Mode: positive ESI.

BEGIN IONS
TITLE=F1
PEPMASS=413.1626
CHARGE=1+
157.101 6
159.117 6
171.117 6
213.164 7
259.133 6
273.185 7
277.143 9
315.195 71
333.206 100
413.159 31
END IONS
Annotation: Likely formula C20H28O7S ([M+H]+, ion C20H29O7S+). Another ion of the same compound would help confirm this. RT = 466 s.
Peak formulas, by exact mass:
157.101 C12H13+
159.117 C12H15+
171.117 C13H15+
213.164 C16H21+ (C4H8O7S lost)
259.133 C16H19O3+ (C4H10O4S lost)
273.185 C18H25O2+ (C2H4O5S lost)
277.143 C16H21O4+ (C4H8O3S lost)
315.195 C20H27O3+ (H2O4S lost)
333.206 C20H29O4+ (SO3 lost)
413.159 C20H29O7S+ (precursor)

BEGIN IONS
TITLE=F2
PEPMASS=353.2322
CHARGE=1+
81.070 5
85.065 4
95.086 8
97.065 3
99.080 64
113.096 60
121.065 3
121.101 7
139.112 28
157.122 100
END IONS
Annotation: Composition C20H33O5+; not identified further. RT = 487 s.
Peak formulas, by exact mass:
81.070 C6H9+
95.086 C7H11+
99.080 C6H11O+
113.096 C7H13O+
121.101 C9H13+
139.112 C9H15O+
157.122 C9H17O2+ (C11H16O3 lost)

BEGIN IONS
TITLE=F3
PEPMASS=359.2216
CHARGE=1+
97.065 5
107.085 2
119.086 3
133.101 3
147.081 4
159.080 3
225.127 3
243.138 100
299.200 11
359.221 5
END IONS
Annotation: Composition C22H31O4+; not identified further. RT = 485 s.
Peak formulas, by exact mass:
97.065 C6H9O+
147.081 C10H11O+
243.138 C16H19O2+ (C6H12O2 lost)
299.200 C20H27O2+ (C2H4O2 lost)
359.221 C22H31O4+ (precursor)

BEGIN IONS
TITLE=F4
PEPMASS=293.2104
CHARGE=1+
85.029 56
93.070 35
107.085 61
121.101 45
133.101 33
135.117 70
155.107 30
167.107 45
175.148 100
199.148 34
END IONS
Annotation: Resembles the [M+H-H2O]+ spectrum of 5-hydroxyculmorin (CC1(C)C(O)CCC2(C)C3C(O)CC2(C)C(O)C31, m/z 237.1849); the precursor differs by +C3H4O. That gives C18H29O3+. Treat the relationship as a lead only. RT = 487 s.
Peak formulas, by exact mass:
93.070 C7H9+
107.085 C8H11+ (C10H18O3 lost)
121.101 C9H13+ (C9H16O3 lost)
135.117 C10H15+ (C8H14O3 lost)
155.107 C9H15O2+ (C9H14O lost)
167.107 C10H15O2+ (C8H14O lost)
175.148 C13H19+ (C5H10O3 lost)

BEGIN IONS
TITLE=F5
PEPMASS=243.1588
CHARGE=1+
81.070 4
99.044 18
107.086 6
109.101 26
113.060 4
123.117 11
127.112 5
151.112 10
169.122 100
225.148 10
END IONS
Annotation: Likely formula C13H22O4 ([M+H]+, ion C13H23O4+). RT = 457 s.
Peak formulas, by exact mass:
81.070 C6H9+ (C7H14O4 lost)
99.044 C5H7O2+ (C8H16O2 lost)
107.086 C8H11+ (C5H12O4 lost)
109.101 C8H13+ (C5H10O4 lost)
123.117 C9H15+ (C4H8O4 lost)
127.112 C8H15O+ (C5H8O3 lost)
151.112 C10H15O+ (C3H8O3 lost)
169.122 C10H17O2+ (C3H6O2 lost)
225.148 C13H21O3+ (H2O lost)

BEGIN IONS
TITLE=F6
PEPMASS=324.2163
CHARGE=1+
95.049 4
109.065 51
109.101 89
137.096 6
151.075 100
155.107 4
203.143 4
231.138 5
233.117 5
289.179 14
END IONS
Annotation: Composition C18H30NO4+; not identified further. RT = 470 s.
Peak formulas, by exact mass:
109.065 C7H9O+
109.101 C8H13+
137.096 C9H13O+ (C9H17NO3 lost)
151.075 C9H11O2+ (C9H19NO2 lost)
203.143 C14H19O+ (C4H11NO3 lost)
231.138 C15H19O2+ (C3H11NO2 lost)
289.179 C18H25O3+ (H2O + NH3 lost)

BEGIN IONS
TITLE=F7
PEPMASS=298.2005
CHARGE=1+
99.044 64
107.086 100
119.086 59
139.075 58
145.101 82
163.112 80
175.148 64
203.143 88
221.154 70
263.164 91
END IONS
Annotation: Composition C16H28NO4+; not identified further. RT = 464 s.
Peak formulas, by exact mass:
99.044 C5H7O2+ (C11H21NO2 lost)
107.086 C8H11+ (C8H17NO4 lost)
119.086 C9H11+ (C7H17NO4 lost)
139.075 C8H11O2+ (C8H17NO2 lost)
163.112 C11H15O+ (C5H13NO3 lost)
175.148 C13H19+ (C3H9NO4 lost)
203.143 C14H19O+ (C2H9NO3 lost)
221.154 C14H21O2+ (C2H7NO2 lost)
263.164 C16H23O3+ (H2O + NH3 lost)

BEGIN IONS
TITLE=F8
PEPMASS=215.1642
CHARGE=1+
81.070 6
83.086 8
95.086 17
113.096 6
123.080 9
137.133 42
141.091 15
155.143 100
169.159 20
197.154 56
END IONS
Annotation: Likely formula C12H22O3 ([M+H]+, ion C12H23O3+). RT = 470 s.
Peak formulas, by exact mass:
81.070 C6H9+ (C6H14O3 lost)
83.086 C6H11+ (C6H12O3 lost)
95.086 C7H11+ (C5H12O3 lost)
113.096 C7H13O+ (C5H10O2 lost)
137.133 C10H17+ (C2H6O3 lost)
141.091 C8H13O2+ (C4H10O lost)
155.143 C10H19O+ (C2H4O2 lost)
169.159 C11H21O+ (CH2O2 lost)
197.154 C12H21O2+ (H2O lost)

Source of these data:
Source given for the study: environmental samples
Instrument: Q Exactive
Preparation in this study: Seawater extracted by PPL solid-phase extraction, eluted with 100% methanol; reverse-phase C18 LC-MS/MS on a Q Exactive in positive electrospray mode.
Sample metadata: method: C18 reverse phase, positive ESI, Q Exactive; latitude and longitude as deposited: 34.85 N, 121.59 W; extract: PPL solid-phase extraction, methanol elution; material: seawater dissolved organic matter
Dataset: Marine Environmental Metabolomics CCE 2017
